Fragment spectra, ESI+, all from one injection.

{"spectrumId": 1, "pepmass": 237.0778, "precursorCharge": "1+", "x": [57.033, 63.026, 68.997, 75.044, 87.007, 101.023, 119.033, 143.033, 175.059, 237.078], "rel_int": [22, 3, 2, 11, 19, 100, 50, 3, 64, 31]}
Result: Best formula C9H16O5S as [M+H]+; not identified further. RT 58 s.
Annotated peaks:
57.033: C3H5O+
75.044: C3H7O2+
87.007: C3H3O3+
101.023: C4H5O3+
119.033: C4H7O4+
175.059: C7H11O5+
237.078: C9H17O5S+ precursor

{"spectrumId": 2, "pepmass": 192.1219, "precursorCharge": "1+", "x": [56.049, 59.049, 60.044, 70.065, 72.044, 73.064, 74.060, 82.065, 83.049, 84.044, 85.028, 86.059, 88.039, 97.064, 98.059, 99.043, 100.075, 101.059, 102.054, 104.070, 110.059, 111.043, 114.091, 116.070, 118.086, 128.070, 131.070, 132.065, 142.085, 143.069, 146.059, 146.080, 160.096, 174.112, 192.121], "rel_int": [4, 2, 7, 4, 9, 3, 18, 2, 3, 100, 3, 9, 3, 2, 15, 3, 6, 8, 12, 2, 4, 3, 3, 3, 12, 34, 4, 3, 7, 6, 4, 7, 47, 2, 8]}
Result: The ion is C8H18NO4+. RT 63 s.
Annotated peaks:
56.049: C3H6N+
60.044: C2H6NO+
70.065: C4H8N+
72.044: C3H6NO+
74.060: C3H8NO+
84.044: C4H6NO+
86.059: C4H8NO+
98.059: C5H8NO+
100.075: C5H10NO+
101.059: C5H9O2+
102.054: C4H8NO2+
118.086: C5H12NO2+
128.070: C6H10NO2+
142.085: C7H12NO2+
143.069: C7H11O3+
146.080: C6H12NO3+
160.096: C7H14NO3+
192.121: C8H18NO4+ precursor

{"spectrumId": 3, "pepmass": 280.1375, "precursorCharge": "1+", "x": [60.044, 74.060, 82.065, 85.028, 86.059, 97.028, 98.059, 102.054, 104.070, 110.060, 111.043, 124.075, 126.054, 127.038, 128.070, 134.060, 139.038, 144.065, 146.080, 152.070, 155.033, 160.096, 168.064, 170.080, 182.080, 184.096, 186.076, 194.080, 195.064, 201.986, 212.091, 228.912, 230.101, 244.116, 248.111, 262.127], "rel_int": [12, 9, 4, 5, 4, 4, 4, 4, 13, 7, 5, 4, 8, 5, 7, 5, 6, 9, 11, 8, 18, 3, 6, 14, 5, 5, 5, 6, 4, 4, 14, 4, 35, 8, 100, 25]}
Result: C11H22NO7+; most likely C11H21NO7 as [M+H]+. No structure assigned. RT 59 s.
Annotated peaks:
60.044: C2H6NO+
74.060: C3H8NO+
82.065: C5H8N+
85.028: C4H5O2+
86.059: C4H8NO+
97.028: C5H5O2+
104.070: C4H10NO2+
110.060: C6H8NO+
111.043: C6H7O2+
126.054: C6H8NO2+
127.038: C6H7O3+
128.070: C6H10NO2+
134.060: C8H8NO+
139.038: C7H7O3+
144.065: C6H10NO3+
146.080: C6H12NO3+
152.070: C8H10NO2+
168.064: C8H10NO3+
170.080: C8H12NO3+
182.080: C9H12NO3+
184.096: C9H14NO3+
186.076: C8H12NO4+
194.080: C10H12NO3+
212.091: C10H14NO4+
230.101: C10H16NO5+
244.116: C11H18NO5+
248.111: C10H18NO6+
262.127: C11H20NO6+

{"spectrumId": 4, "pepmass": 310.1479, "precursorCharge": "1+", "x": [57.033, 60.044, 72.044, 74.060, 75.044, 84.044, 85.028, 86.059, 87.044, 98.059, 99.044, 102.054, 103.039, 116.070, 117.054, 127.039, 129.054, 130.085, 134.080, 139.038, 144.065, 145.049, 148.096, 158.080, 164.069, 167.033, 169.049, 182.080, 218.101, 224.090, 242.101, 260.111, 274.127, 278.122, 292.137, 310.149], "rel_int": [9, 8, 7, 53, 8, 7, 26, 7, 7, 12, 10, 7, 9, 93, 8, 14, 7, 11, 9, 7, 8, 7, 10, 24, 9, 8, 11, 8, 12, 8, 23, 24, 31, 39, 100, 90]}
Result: C12H24NO8+; most likely C12H23NO8 as [M+H]+. No structure assigned. RT 60 s.
Annotated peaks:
57.033: C3H5O+
60.044: C2H6NO+
72.044: C3H6NO+
74.060: C3H8NO+
75.044: C3H7O2+
84.044: C4H6NO+
85.028: C4H5O2+
86.059: C4H8NO+
87.044: C4H7O2+
98.059: C5H8NO+
99.044: C5H7O2+
102.054: C4H8NO2+
103.039: C4H7O3+
116.070: C5H10NO2+
117.054: C5H9O3+
127.039: C6H7O3+
129.054: C6H9O3+
130.085: C6H12NO2+
134.080: C5H12NO3+
139.038: C7H7O3+
144.065: C6H10NO3+
145.049: C6H9O4+
148.096: C6H14NO3+
158.080: C7H12NO3+
164.069: C9H10NO2+
167.033: C8H7O4+
169.049: C8H9O4+
182.080: C9H12NO3+
218.101: C9H16NO5+
224.090: C11H14NO4+
242.101: C11H16NO5+
260.111: C11H18NO6+
274.127: C12H20NO6+
278.122: C11H20NO7+
292.137: C12H22NO7+
310.149: C12H24NO8+ precursor

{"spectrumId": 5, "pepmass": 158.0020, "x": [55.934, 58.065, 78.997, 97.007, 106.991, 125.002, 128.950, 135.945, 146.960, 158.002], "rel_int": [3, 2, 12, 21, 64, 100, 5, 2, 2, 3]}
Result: No confident match or formula. RT 56 s.

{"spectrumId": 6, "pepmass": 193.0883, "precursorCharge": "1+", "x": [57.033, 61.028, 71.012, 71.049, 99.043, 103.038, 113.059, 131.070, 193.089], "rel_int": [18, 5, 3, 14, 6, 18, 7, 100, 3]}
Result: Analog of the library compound (C[S+](C)CCC(O)CC(=O)[O-]); mass difference +14.0157, +CH2. Likely C8H16O3S, observed as [M+H]+. Suggests one more CH2 (methylated form or homolog). The link is tentative. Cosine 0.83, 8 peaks. RT 54 s.
Annotated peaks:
57.033: C3H5O+
61.028: C2H5O2+
71.012: C3H3O2+
71.049: C4H7O+
99.043: C5H7O2+
103.038: C4H7O3+
113.059: C6H9O2+
131.070: C6H11O3+
193.089: C8H17O3S+ precursor

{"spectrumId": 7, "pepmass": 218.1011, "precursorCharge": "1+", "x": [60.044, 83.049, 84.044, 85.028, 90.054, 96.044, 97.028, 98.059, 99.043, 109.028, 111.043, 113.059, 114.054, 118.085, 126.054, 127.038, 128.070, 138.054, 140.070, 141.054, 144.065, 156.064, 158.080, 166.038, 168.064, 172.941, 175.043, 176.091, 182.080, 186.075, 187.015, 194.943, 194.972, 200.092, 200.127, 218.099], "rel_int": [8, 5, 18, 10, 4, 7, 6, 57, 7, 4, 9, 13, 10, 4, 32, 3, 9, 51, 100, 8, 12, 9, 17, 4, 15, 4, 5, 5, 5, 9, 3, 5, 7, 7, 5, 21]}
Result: The ion is C9H16NO5+. RT 63 s.
Annotated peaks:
60.044: C2H6NO+
83.049: C5H7O+
84.044: C4H6NO+
85.028: C4H5O2+
96.044: C5H6NO+
97.028: C5H5O2+
98.059: C5H8NO+
99.043: C5H7O2+
109.028: C6H5O2+
111.043: C6H7O2+
113.059: C6H9O2+
114.054: C5H8NO2+
126.054: C6H8NO2+
128.070: C6H10NO2+
138.054: C7H8NO2+
140.070: C7H10NO2+
141.054: C7H9O3+
144.065: C6H10NO3+
156.064: C7H10NO3+
158.080: C7H12NO3+
168.064: C8H10NO3+
176.091: C7H14NO4+
182.080: C9H12NO3+
186.075: C8H12NO4+
218.099: C9H16NO5+ precursor

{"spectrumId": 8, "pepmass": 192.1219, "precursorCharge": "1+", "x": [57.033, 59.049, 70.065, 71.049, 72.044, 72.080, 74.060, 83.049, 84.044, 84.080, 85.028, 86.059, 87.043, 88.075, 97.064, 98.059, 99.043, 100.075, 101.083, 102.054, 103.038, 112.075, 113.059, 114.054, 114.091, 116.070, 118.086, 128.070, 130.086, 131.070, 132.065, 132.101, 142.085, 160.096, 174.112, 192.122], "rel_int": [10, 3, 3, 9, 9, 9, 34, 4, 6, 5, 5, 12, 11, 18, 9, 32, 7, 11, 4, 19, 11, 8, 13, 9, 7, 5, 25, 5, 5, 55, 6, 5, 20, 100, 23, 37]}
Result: The ion is C8H18NO4+. RT 55 s.
Annotated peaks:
57.033: C3H5O+
71.049: C4H7O+
72.044: C3H6NO+
72.080: C4H10N+
74.060: C3H8NO+
83.049: C5H7O+
84.044: C4H6NO+
84.080: C5H10N+
85.028: C4H5O2+
86.059: C4H8NO+
87.043: C4H7O2+
88.075: C4H10NO+
97.064: C6H9O+
98.059: C5H8NO+
99.043: C5H7O2+
100.075: C5H10NO+
102.054: C4H8NO2+
103.038: C4H7O3+
112.075: C6H10NO+
113.059: C6H9O2+
114.054: C5H8NO2+
114.091: C6H12NO+
116.070: C5H10NO2+
118.086: C5H12NO2+
128.070: C6H10NO2+
130.086: C6H12NO2+
131.070: C6H11O3+
132.065: C5H10NO3+
132.101: C6H14NO2+
142.085: C7H12NO2+
160.096: C7H14NO3+
174.112: C8H16NO3+
192.122: C8H18NO4+ precursor

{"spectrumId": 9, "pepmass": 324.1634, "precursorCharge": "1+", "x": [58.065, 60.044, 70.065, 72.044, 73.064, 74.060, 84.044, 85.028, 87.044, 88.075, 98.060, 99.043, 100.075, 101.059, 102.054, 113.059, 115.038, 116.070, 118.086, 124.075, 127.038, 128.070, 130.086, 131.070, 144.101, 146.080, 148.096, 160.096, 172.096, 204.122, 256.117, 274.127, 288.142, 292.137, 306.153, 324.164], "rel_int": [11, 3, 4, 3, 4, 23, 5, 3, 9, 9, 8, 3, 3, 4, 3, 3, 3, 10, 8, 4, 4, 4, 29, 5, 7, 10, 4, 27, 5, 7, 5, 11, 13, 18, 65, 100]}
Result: C13H26NO8+; most likely C13H25NO8 as [M+H]+. No structure assigned. RT 55 s.
Annotated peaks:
58.065: C3H8N+
60.044: C2H6NO+
70.065: C4H8N+
72.044: C3H6NO+
73.064: C4H9O+
74.060: C3H8NO+
84.044: C4H6NO+
85.028: C4H5O2+
87.044: C4H7O2+
88.075: C4H10NO+
98.060: C5H8NO+
99.043: C5H7O2+
100.075: C5H10NO+
101.059: C5H9O2+
102.054: C4H8NO2+
113.059: C6H9O2+
115.038: C5H7O3+
116.070: C5H10NO2+
118.086: C5H12NO2+
124.075: C7H10NO+
127.038: C6H7O3+
128.070: C6H10NO2+
130.086: C6H12NO2+
131.070: C6H11O3+
144.101: C7H14NO2+
146.080: C6H12NO3+
148.096: C6H14NO3+
160.096: C7H14NO3+
172.096: C8H14NO3+
204.122: C9H18NO4+
256.117: C12H18NO5+
274.127: C12H20NO6+
288.142: C13H22NO6+
292.137: C12H22NO7+
306.153: C13H24NO7+
324.164: C13H26NO8+ precursor

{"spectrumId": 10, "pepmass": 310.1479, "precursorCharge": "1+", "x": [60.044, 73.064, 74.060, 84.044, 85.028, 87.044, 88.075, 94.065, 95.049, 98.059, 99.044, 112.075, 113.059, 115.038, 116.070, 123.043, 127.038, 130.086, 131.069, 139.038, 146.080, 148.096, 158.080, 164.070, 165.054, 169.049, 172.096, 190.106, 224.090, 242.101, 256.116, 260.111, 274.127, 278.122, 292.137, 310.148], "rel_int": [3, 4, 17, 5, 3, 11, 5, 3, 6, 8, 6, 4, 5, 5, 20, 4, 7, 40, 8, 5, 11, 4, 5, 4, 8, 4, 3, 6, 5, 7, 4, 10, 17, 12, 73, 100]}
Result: C12H24NO8+; most likely C12H23NO8 as [M+H]+. No structure assigned. RT 52 s.
Annotated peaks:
60.044: C2H6NO+
73.064: C4H9O+
74.060: C3H8NO+
84.044: C4H6NO+
85.028: C4H5O2+
87.044: C4H7O2+
88.075: C4H10NO+
94.065: C6H8N+
95.049: C6H7O+
98.059: C5H8NO+
99.044: C5H7O2+
112.075: C6H10NO+
113.059: C6H9O2+
115.038: C5H7O3+
116.070: C5H10NO2+
123.043: C7H7O2+
127.038: C6H7O3+
130.086: C6H12NO2+
131.069: C6H11O3+
139.038: C7H7O3+
146.080: C6H12NO3+
148.096: C6H14NO3+
158.080: C7H12NO3+
164.070: C9H10NO2+
165.054: C9H9O3+
169.049: C8H9O4+
172.096: C8H14NO3+
190.106: C8H16NO4+
224.090: C11H14NO4+
242.101: C11H16NO5+
256.116: C12H18NO5+
260.111: C11H18NO6+
274.127: C12H20NO6+
278.122: C11H20NO7+
292.137: C12H22NO7+
310.148: C12H24NO8+ precursor

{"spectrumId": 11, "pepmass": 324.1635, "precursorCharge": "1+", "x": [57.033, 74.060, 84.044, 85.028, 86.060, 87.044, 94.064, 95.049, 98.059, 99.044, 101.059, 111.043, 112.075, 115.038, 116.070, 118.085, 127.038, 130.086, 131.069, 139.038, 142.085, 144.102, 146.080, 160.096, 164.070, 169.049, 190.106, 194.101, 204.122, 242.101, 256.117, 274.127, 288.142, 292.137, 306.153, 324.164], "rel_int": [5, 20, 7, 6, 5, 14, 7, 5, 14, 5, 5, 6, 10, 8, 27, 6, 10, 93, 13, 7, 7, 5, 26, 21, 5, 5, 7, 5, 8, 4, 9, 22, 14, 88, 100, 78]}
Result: C13H26NO8+; most likely C13H25NO8 as [M+H]+. No structure assigned. RT 60 s.
Annotated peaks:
57.033: C3H5O+
74.060: C3H8NO+
84.044: C4H6NO+
85.028: C4H5O2+
86.060: C4H8NO+
87.044: C4H7O2+
94.064: C6H8N+
95.049: C6H7O+
98.059: C5H8NO+
99.044: C5H7O2+
101.059: C5H9O2+
111.043: C6H7O2+
112.075: C6H10NO+
115.038: C5H7O3+
116.070: C5H10NO2+
118.085: C5H12NO2+
127.038: C6H7O3+
130.086: C6H12NO2+
131.069: C6H11O3+
139.038: C7H7O3+
142.085: C7H12NO2+
144.102: C7H14NO2+
146.080: C6H12NO3+
160.096: C7H14NO3+
164.070: C9H10NO2+
169.049: C8H9O4+
190.106: C8H16NO4+
194.101: C7H16NO5+
204.122: C9H18NO4+
242.101: C11H16NO5+
256.117: C12H18NO5+
274.127: C12H20NO6+
288.142: C13H22NO6+
292.137: C12H22NO7+
306.153: C13H24NO7+
324.164: C13H26NO8+ precursor

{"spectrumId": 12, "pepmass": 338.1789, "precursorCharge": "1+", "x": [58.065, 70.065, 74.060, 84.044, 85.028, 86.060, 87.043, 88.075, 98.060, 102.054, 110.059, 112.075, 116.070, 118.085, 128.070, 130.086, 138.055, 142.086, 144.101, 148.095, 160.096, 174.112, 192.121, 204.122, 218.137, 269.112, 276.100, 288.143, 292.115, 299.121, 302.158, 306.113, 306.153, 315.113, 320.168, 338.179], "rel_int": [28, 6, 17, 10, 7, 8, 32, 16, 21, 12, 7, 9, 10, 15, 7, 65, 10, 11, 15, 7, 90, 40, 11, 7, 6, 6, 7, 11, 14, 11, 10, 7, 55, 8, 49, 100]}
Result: The ion is C14H28NO8+. RT 64 s.
Annotated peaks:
58.065: C3H8N+
70.065: C4H8N+
74.060: C3H8NO+
84.044: C4H6NO+
85.028: C4H5O2+
86.060: C4H8NO+
87.043: C4H7O2+
88.075: C4H10NO+
98.060: C5H8NO+
102.054: C4H8NO2+
110.059: C6H8NO+
112.075: C6H10NO+
116.070: C5H10NO2+
118.085: C5H12NO2+
128.070: C6H10NO2+
130.086: C6H12NO2+
138.055: C7H8NO2+
142.086: C7H12NO2+
144.101: C7H14NO2+
148.095: C6H14NO3+
160.096: C7H14NO3+
174.112: C8H16NO3+
192.121: C8H18NO4+
204.122: C9H18NO4+
218.137: C10H20NO4+
288.143: C13H22NO6+
302.158: C14H24NO6+
306.153: C13H24NO7+
320.168: C14H26NO7+
338.179: C14H28NO8+ precursor

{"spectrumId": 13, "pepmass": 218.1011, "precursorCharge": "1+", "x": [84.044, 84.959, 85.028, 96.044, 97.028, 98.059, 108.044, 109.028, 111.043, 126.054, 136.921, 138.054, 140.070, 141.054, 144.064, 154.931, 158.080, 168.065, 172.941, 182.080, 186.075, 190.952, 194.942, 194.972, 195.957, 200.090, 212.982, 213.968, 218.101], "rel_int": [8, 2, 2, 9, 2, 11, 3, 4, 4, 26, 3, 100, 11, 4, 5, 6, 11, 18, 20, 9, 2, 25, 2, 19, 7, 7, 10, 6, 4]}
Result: The ion is C9H16NO5+. RT 51 s.
Annotated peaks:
84.044: C4H6NO+
96.044: C5H6NO+
98.059: C5H8NO+
126.054: C6H8NO2+
138.054: C7H8NO2+
140.070: C7H10NO2+
144.064: C6H10NO3+
158.080: C7H12NO3+
168.065: C8H10NO3+
182.080: C9H12NO3+
200.090: C9H14NO4+
218.101: C9H16NO5+ precursor

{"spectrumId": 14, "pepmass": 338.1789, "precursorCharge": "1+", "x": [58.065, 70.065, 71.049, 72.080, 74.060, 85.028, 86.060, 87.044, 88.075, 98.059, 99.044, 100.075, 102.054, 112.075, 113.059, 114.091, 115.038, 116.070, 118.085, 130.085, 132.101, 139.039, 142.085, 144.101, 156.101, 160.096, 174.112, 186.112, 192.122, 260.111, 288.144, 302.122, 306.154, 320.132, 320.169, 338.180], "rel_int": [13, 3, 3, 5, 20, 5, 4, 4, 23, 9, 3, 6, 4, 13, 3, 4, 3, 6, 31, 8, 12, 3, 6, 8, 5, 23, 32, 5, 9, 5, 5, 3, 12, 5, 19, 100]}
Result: The ion is C14H28NO8+. RT 56 s.
Annotated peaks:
58.065: C3H8N+
70.065: C4H8N+
71.049: C4H7O+
72.080: C4H10N+
74.060: C3H8NO+
85.028: C4H5O2+
86.060: C4H8NO+
87.044: C4H7O2+
88.075: C4H10NO+
98.059: C5H8NO+
99.044: C5H7O2+
100.075: C5H10NO+
102.054: C4H8NO2+
112.075: C6H10NO+
113.059: C6H9O2+
114.091: C6H12NO+
115.038: C5H7O3+
116.070: C5H10NO2+
118.085: C5H12NO2+
130.085: C6H12NO2+
132.101: C6H14NO2+
139.039: C7H7O3+
142.085: C7H12NO2+
144.101: C7H14NO2+
156.101: C8H14NO2+
160.096: C7H14NO3+
174.112: C8H16NO3+
186.112: C9H16NO3+
192.122: C8H18NO4+
260.111: C11H18NO6+
306.154: C13H24NO7+
320.169: C14H26NO7+
338.180: C14H28NO8+ precursor

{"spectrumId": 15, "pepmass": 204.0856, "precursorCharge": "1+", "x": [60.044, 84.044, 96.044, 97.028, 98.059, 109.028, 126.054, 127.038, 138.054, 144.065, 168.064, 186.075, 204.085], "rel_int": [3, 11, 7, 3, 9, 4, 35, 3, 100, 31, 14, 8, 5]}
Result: The ion is C8H14NO5+. May be an in-source fragment. RT 55 s.
Annotated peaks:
84.044: C4H6NO+
96.044: C5H6NO+
98.059: C5H8NO+
126.054: C6H8NO2+
138.054: C7H8NO2+
144.065: C6H10NO3+
168.064: C8H10NO3+
186.075: C8H12NO4+
204.085: C8H14NO5+ precursor

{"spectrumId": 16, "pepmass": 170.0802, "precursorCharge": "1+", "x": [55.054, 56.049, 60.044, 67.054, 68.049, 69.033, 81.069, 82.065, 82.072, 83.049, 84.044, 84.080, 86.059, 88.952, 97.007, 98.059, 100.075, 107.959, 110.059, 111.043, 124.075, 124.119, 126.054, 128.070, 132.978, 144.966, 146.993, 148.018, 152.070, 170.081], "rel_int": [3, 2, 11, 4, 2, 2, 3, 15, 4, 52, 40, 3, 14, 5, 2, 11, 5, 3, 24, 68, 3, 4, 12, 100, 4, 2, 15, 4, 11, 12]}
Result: The ion is C8H12NO3+. RT 52 s.
Annotated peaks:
60.044: C2H6NO+
82.065: C5H8N+
83.049: C5H7O+
84.044: C4H6NO+
86.059: C4H8NO+
98.059: C5H8NO+
100.075: C5H10NO+
110.059: C6H8NO+
111.043: C6H7O2+
126.054: C6H8NO2+
128.070: C6H10NO2+
152.070: C8H10NO2+
170.081: C8H12NO3+ precursor

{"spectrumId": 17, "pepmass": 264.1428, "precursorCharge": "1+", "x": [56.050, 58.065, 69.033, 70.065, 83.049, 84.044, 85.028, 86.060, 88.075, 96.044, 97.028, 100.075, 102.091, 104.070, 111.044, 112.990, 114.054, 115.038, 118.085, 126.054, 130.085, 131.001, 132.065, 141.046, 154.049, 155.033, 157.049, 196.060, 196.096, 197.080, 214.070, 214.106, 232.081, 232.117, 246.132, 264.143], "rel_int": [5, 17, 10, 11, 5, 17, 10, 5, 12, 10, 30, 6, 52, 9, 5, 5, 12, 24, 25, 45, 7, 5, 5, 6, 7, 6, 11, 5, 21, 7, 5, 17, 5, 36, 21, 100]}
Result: Tentative composition C11H22NO6+. RT 62 s.
Annotated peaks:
56.050: C3H6N+
58.065: C3H8N+
69.033: C4H5O+
70.065: C4H8N+
83.049: C5H7O+
84.044: C4H6NO+
85.028: C4H5O2+
86.060: C4H8NO+
88.075: C4H10NO+
96.044: C5H6NO+
97.028: C5H5O2+
100.075: C5H10NO+
102.091: C5H12NO+
104.070: C4H10NO2+
111.044: C6H7O2+
114.054: C5H8NO2+
115.038: C5H7O3+
118.085: C5H12NO2+
126.054: C6H8NO2+
130.085: C6H12NO2+
132.065: C5H10NO3+
196.096: C10H14NO3+
197.080: C10H13O4+
214.106: C10H16NO4+
232.117: C10H18NO5+
246.132: C11H20NO5+
264.143: C11H22NO6+ precursor

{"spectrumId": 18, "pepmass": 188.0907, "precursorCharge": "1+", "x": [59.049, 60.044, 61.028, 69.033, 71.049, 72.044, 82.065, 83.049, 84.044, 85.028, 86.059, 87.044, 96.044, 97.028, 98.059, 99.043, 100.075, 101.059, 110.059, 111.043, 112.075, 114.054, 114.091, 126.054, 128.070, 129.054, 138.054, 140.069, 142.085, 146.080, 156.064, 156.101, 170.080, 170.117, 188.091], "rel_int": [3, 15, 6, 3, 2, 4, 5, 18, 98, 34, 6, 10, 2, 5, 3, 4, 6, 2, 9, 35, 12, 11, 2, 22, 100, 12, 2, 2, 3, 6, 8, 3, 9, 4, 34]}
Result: The ion is C8H14NO4+. Likely class: Organooxygen compounds. May be an in-source fragment. RT 59 s.
Annotated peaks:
60.044: C2H6NO+
61.028: C2H5O2+
72.044: C3H6NO+
82.065: C5H8N+
83.049: C5H7O+
84.044: C4H6NO+
85.028: C4H5O2+
86.059: C4H8NO+
87.044: C4H7O2+
97.028: C5H5O2+
100.075: C5H10NO+
110.059: C6H8NO+
111.043: C6H7O2+
112.075: C6H10NO+
114.054: C5H8NO2+
126.054: C6H8NO2+
128.070: C6H10NO2+
129.054: C6H9O3+
146.080: C6H12NO3+
156.064: C7H10NO3+
170.080: C8H12NO3+
188.091: C8H14NO4+ precursor

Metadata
Source given for the study: environmental samples
Sample: extract: PPL solid-phase extraction; method: laboratory 30; material: algae extract 15% in marine DOM
Data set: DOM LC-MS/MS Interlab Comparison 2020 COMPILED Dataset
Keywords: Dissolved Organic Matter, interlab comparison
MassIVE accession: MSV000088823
